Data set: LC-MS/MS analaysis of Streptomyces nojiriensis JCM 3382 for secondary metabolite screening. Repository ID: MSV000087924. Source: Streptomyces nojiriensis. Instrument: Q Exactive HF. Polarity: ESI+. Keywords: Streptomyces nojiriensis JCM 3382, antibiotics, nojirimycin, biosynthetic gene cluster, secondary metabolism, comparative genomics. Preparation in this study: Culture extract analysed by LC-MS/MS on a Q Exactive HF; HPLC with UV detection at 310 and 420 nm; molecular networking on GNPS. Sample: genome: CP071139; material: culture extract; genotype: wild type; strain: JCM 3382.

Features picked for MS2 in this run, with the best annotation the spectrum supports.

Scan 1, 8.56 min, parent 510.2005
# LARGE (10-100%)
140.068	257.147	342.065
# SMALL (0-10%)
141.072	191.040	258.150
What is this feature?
Unassigned.

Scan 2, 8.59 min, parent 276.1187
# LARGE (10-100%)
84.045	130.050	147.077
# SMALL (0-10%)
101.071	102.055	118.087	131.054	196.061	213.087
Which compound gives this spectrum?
Main product ions: 147.077 C5H11N2O3+, 130.050 C5H8NO3+, 84.045 C4H6NO+. Ion formula C10H18N3O6+; adduct and structure open. Likely class: Carboxylic acids and derivatives. Confidence 1.00.

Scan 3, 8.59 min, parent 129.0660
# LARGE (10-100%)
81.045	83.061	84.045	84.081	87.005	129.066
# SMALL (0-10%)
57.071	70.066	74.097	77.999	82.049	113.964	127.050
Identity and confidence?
Main product ions: 84.045 C4H6NO+, 83.061 C4H7N2+, 81.045 C4H5N2+, 70.066 C4H8N+, 57.071 C4H9+. Ion formula C5H9N2O2+; adduct and structure open. Likely class: Carboxylic acids and derivatives. Confidence 1.00.
Ranked candidates: Glutamine, NC(=O)CCC(N)C(=O)O as [M+H-H2O]+: 30%; 2-Amino-4-cyanobutanoic acid, N#CCCC(N)C(=O)O as [M+H]+: 17%; 5-amino-3,4-dihydro-2H-pyrrole-2-carboxylic acid, NC1=NC(C(=O)O)CC1 as [M+H]+: 6%; something else: 47%

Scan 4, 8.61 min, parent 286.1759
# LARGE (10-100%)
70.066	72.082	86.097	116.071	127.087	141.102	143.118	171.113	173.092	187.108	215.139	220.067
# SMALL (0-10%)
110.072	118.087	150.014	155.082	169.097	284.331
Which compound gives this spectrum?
Assigned ions: 187.108 C8H15N2O3+, 173.092 C7H13N2O3+, 143.118 C7H15N2O+, 116.071 C5H10NO2+, 72.082 C4H10N+, 70.066 C4H8N+. Likely formula C13H23N3O4 ([M+H]+, ion C13H24N3O4+). Confidence 0.90.

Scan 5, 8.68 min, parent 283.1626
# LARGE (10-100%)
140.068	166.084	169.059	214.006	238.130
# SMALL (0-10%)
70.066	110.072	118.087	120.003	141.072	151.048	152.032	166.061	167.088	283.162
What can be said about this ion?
Unassigned.

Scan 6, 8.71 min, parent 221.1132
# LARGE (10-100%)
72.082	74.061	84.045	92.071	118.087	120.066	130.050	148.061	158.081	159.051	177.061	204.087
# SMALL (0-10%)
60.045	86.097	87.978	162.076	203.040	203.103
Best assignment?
Fragments: 204.087 C8H14NO5+, 158.081 C7H12NO3+, 118.087 C5H12NO2+, 92.071 C3H10NO2+, 74.061 C3H8NO+, 72.082 C4H10N+. Likely formula C8H16N2O5 ([M+H]+, ion C8H17N2O5+). Likely class: Carboxylic acids and derivatives. Confidence 0.98.

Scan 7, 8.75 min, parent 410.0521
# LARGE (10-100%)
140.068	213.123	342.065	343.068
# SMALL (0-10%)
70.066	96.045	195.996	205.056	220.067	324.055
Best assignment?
Unassigned.

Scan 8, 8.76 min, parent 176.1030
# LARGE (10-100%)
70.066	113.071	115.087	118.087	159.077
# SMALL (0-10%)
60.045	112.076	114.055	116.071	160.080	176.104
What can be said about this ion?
Fragment formulas: 159.077 C6H11N2O3+, 115.087 C5H11N2O+, 113.071 C5H9N2O+, 70.066 C4H8N+. C6H13N3O3, seen as [M+H]+. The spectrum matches Citrulline, NC(=O)NCCCC(N)C(=O)O (MSI level 2). Regioisomers cannot be ruled out by MS2. Class: Organic acids and derivatives / Carboxylic acids and derivatives.
